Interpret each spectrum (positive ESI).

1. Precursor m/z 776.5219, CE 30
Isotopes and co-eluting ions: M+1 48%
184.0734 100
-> C44H75NO8P+; most likely C44H74NO8P as [M+H]+. No structure assigned. Class: Glycerophospholipids. Retention 398 s.
Fragment ions: 184.0734: C5H15NO4P+

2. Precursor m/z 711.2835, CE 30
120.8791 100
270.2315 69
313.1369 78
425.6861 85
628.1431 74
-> Unassigned. Retention 399 s.

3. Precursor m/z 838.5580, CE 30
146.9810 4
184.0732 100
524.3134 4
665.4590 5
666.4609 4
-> Ion formula C46H81NO10P+; adduct and structure open. Class: Glycerophospholipids. Retention 400 s.
Fragment ions: 184.0732: C5H15NO4P+ | 524.3134: C28H47NO6P+

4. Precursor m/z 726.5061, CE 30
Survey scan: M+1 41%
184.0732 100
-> Lipid: PC 32:4 (C40H72NO8P, [M+H]+). Only the total of carbons and double bonds is known. Retention 400 s.
Fragment ions: 184.0732: C5H15NO4P+

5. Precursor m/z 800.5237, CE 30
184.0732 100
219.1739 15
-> C46H75NO8P+; most likely C46H74NO8P as [M+H]+. No structure assigned. Class: Glycerophospholipids. Retention 400 s.
Fragment ions: 184.0732: C5H15NO4P+ | 219.1739: C15H23O+

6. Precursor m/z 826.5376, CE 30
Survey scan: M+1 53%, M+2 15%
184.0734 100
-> [M+H]+ of PC 40:10, C48H76NO8P. Retention 401 s.
Fragment ions: 184.0734: C5H15NO4P+

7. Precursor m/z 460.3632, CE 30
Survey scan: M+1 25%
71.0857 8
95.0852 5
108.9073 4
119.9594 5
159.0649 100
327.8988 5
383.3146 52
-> Ion formula C25H50NO6+; adduct and structure open. Class: Glycerolipids. Retention 401 s.
Fragment ions: 71.0857: C5H11+ | 95.0852: C7H11+ | 159.0649: C7H11O4+ | 383.3146: C23H43O4+ (C2H7NO2 lost)

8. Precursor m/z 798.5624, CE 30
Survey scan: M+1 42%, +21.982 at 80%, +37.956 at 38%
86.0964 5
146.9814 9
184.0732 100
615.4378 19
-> [M+H]+ of PC 36:4;O, C44H80NO9P. Retention 402 s.
Fragment ions: 86.0964: C5H12N+ | 184.0732: C5H15NO4P+ | 615.4378: C34H64O7P+

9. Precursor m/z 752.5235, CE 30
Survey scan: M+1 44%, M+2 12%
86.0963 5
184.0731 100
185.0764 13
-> Level 3: PC 34:5 | C42H74NO8P | [M+H]+. Retention 402 s.
Fragment ions: 86.0963: C5H12N+ | 184.0731: C5H15NO4P+

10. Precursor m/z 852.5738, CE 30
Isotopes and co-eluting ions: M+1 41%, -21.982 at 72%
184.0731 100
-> Ion formula C47H83NO10P+; adduct and structure open. Retention 402 s.
Fragment ions: 184.0731: C5H15NO4P+

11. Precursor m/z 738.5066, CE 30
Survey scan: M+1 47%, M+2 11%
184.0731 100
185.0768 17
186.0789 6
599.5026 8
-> Ion formula C41H73NO8P+; adduct and structure open. Class: Glycerophospholipids. Retention 402 s.
Fragment ions: 184.0731: C5H15NO4P+ | 599.5026: C39H67O4+

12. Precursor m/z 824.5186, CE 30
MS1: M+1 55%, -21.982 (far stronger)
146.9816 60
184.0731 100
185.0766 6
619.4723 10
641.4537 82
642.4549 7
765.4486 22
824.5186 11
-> Ion formula C46H76NNaO8P+; adduct and structure open. Class: Glycerophospholipids. Retention 402 s.
Fragment ions: 146.9816: C2H5NaO4P+ | 619.4723: C41H63O4+ | 824.5186: C46H76NNaO8P+ precursor

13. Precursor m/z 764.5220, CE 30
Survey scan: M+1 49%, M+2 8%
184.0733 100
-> Best ion formula, uncertain: C43H75NO8P+. Retention 403 s.
Fragment ions: 184.0733: C5H15NO4P+

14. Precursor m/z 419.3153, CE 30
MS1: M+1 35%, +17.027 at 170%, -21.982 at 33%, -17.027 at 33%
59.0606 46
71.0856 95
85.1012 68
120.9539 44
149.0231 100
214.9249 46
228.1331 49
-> C26H43O4+; most likely C26H42O4 as [M+H]+. No structure assigned. Class: Benzene and substituted derivatives. Retention 404 s.
Structure candidates for C26H42O4 [M+H]+, most likely first: 45% Maxacalcitol, C=C1C(=CC=C2CCCC3(C)C2CCC3C(C)OCCC(C)(C)O)CC(O)CC1O | 7% Diisononyl phthalate, CC(C)CCCCCCOC(=O)c1ccccc1C(=O)OCCCCCCC(C)C | 5% Octyl decyl phthalate, CCCCCCCCCCOC(=O)c1ccccc1C(=O)OCCCCCCCC | 3% bis(4,5,5-trimethylhexyl) benzene-1,2-dicarboxylate, CC(CCCOC(=O)c1ccccc1C(=O)OCCCC(C)C(C)(C)C)C(C)(C)C | 40% none of these
Fragment ions: 71.0856: C5H11+ | 85.1012: C6H13+ | 149.0231: C8H5O3+

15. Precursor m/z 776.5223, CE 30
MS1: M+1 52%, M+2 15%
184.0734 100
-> C44H75NO8P+; most likely C44H74NO8P as [M+H]+. No structure assigned. Class: Glycerophospholipids. Retention 404 s.
Fragment ions: 184.0734: C5H15NO4P+

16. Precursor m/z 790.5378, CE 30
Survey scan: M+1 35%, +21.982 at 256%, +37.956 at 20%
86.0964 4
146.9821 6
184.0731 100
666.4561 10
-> Best ion formula, uncertain: C45H77NO8P+. Retention 404 s.
Fragment ions: 86.0964: C5H12N+ | 184.0731: C5H15NO4P+

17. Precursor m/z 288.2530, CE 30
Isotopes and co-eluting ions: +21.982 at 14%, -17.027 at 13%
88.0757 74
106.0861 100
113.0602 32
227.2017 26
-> Lauryl diethanolamide, CCCCCCCCCCCC(=O)N(CCO)CCO or a close isomer (C16H33NO3, [M+H]+). Class: Fatty Acyls. Retention 405 s.
Structure candidates for C16H33NO3 [M+H]+, most likely first: 16% Lauryl diethanolamide, CCCCCCCCCCCC(=O)N(CCO)CCO | 84% none of these
Fragment ions: 88.0757: C4H10NO+ | 106.0861: C4H12NO2+ | 113.0602: C6H9O2+

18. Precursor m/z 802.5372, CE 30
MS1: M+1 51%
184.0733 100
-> Ion formula C46H77NO8P+; adduct and structure open. Class: Glycerophospholipids. Retention 406 s.
Fragment ions: 184.0733: C5H15NO4P+

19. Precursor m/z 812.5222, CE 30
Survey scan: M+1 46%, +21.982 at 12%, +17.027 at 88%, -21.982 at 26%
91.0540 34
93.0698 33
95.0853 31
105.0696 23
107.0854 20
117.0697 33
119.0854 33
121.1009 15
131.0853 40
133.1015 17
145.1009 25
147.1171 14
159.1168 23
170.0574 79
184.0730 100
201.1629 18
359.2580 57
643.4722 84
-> C47H75NO8P+; most likely C47H74NO8P as [M+H]+. No structure assigned. Class: Glycerophospholipids. Retention 406 s.
Structure candidates for C47H74NO8P [M+H]+, most likely first: 43% CCC=CCC=CCC=CCC=CCC=CCCCC(=O)OCC(COP(=O)(O)OCCN(C)C)OC(=O)CCCC=CCC=CCC=CCC=CCC=CCC | 57% none of these
Fragment ions: 91.0540: C7H7+ | 93.0698: C7H9+ | 95.0853: C7H11+ | 105.0696: C8H9+ | 107.0854: C8H11+ | 117.0697: C9H9+ | 119.0854: C9H11+ | 121.1009: C9H13+ | 131.0853: C10H11+ | 133.1015: C10H13+ | 145.1009: C11H13+ | 147.1171: C11H15+ | 159.1168: C12H15+ | 170.0574: C4H13NO4P+ | 184.0730: C5H15NO4P+ | 201.1629: C15H21+ | 359.2580: C23H35O3+ | 643.4722: C43H63O4+

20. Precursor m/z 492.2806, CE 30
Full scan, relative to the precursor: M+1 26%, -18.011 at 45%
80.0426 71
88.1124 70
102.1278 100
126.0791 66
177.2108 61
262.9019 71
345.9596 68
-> Unknown. Retention 406 s.

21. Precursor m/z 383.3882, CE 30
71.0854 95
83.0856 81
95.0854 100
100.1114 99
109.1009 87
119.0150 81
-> Ion formula C25H51O2+; adduct and structure open. Retention 406 s.
Structure candidates for C25H50O2 [M+H]+, most likely first: 35% Pentacosanoic acid, CCCCCCCCCCCCCCCCCCCCCCCCC(=O)O | 7% Ethyl tricosanoate, CCCCCCCCCCCCCCCCCCCCCCC(=O)OCC | 5% Methyl tetracosanoate, CCCCCCCCCCCCCCCCCCCCCCCC(=O)OC | 53% none of these
Fragment ions: 71.0854: C5H11+ | 83.0856: C6H11+ | 95.0854: C7H11+ | 109.1009: C8H13+

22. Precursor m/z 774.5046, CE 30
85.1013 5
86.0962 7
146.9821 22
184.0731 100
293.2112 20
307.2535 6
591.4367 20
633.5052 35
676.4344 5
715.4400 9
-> Ion formula C42H74NNaO8P+; adduct and structure open. Class: Glycerophospholipids. Retention 407 s.
Fragment ions: 85.1013: C6H13+ | 86.0962: C5H12N+ | 146.9821: C2H5NaO4P+ | 293.2112: C18H29O3+

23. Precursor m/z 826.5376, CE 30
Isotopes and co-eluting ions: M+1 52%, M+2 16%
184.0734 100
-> [M+H]+ of PC 40:10, C48H76NO8P. Retention 407 s.
Fragment ions: 184.0734: C5H15NO4P+

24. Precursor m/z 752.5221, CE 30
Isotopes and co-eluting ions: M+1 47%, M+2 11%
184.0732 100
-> C42H75NO8P+; most likely C42H74NO8P as [M+H]+. No structure assigned. Class: Glycerophospholipids. Retention 407 s.
Fragment ions: 184.0732: C5H15NO4P+

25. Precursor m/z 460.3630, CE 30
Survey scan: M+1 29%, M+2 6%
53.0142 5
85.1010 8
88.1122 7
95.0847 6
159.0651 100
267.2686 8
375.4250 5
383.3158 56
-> Ion formula C25H50NO6+; adduct and structure open. Class: Glycerolipids. Retention 407 s.
Fragment ions: 85.1010: C6H13+ | 95.0847: C7H11+ | 159.0651: C7H11O4+ | 267.2686: C18H35O+ | 383.3158: C23H43O4+ (C2H7NO2 lost)

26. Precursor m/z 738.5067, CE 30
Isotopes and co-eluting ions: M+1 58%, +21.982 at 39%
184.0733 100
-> Ion formula C41H73NO8P+; adduct and structure open. Class: Glycerophospholipids. Retention 408 s.
Fragment ions: 184.0733: C5H15NO4P+

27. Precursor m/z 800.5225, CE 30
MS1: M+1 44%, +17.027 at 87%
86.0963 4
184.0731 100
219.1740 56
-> phosphatidylcholine; PC 38:9; C46H74NO8P; [M+H]+. Sum composition; the individual chains are not resolved. Retention 408 s.
Fragment ions: 86.0963: C5H12N+ | 184.0731: C5H15NO4P+ | 219.1740: C15H23O+

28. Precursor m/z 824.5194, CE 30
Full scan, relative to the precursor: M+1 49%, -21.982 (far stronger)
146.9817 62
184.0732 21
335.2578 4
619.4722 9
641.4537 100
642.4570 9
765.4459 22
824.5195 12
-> C46H76NNaO8P+; most likely C46H76NO8P as [M+Na]+. No structure assigned. Class: Glycerophospholipids. Retention 409 s.
Fragment ions: 146.9817: C2H5NaO4P+ | 335.2578: C21H35O3+ | 619.4722: C41H63O4+ | 765.4459: C43H67NaO8P+ (C3H9N lost) | 824.5195: C46H76NNaO8P+ precursor

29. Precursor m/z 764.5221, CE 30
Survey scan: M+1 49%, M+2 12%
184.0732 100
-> Ion formula C43H75NO8P+; adduct and structure open. Class: Glycerophospholipids. Retention 409 s.
Fragment ions: 184.0732: C5H15NO4P+

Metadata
Organism: Caenorhabditis elegans
Mass spectrometer: Thermo Orbitrap ID-X Tribrid
Study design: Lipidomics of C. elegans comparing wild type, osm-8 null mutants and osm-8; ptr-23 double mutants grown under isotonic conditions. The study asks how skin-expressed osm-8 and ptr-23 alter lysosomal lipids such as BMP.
Material: whole worms (day 1 adults)
Medium: NGM plates with OP50, 51 mM NaCl
Genotype: wild type
Method: positive mode lipidomics, C18
Time: day 1 adult
Data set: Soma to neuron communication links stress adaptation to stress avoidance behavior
